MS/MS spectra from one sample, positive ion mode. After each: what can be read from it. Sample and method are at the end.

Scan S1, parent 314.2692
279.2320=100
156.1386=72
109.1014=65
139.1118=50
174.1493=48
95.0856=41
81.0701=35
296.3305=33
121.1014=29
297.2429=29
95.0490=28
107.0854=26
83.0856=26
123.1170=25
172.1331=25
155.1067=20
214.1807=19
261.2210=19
Fragments: 279.2320 C18H31O2+, 156.1386 C9H18NO+, 109.1014 C8H13+. The ion is C18H36NO3+. tR 622 s.

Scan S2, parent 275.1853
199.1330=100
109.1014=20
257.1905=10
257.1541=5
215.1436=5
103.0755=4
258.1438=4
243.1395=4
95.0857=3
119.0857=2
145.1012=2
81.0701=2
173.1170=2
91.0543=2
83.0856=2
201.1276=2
Peaks explained: 199.1330 C11H19O3+, 109.1014 C8H13+, 103.0755 C5H11O2+. Likely formula C14H26O5 ([M+H]+, ion C14H27O5+). tR 623 s.

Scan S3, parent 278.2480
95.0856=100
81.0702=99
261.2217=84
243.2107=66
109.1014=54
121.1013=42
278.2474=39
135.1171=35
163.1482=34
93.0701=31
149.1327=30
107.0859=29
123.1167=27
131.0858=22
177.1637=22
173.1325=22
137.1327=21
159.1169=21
Fragments: 261.2217 C18H29O+, 243.2107 C18H27+, 95.0856 C7H11+, 81.0702 C6H9+. The ion is C18H32NO+. tR 623 s.

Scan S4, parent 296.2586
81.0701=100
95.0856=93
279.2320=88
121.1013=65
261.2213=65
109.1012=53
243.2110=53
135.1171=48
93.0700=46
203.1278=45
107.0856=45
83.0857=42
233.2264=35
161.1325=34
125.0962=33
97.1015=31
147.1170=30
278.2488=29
Assigned ions: 279.2320 C18H31O2+, 121.1013 C9H13+, 95.0856 C7H11+, 81.0701 C6H9+. The ion is C18H34NO2+. tR 624 s.

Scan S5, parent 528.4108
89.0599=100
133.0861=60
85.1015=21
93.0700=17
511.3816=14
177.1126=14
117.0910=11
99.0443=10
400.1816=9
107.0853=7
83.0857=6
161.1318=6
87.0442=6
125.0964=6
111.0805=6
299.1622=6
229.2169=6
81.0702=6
Fragment formulas: 133.0861 C6H13O3+, 89.0599 C4H9O2+, 85.1015 C6H13+. Likely formula C26H54O9 ([M+NH4]+, ion C26H58NO9+). tR 625 s.
Structure candidates for C26H54O9 [M+NH4]+, most likely first: CCCCCCCCCCOCCOCCOCCOCCOCCOCCOCCOCCO 46% | CC(C)CCCCCCCOCCOCCOCCOCCOCCOCCOCCOCCO 5% | other 49%

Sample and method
Source given for the study: environmental samples
Instrument: Q Exactive
Material: reef water dissolved organic matter
Setting: coral reef
Study: Moorea2021 Diel PearlJam Recharge
Keywords: Coral reefs, DOM
Repository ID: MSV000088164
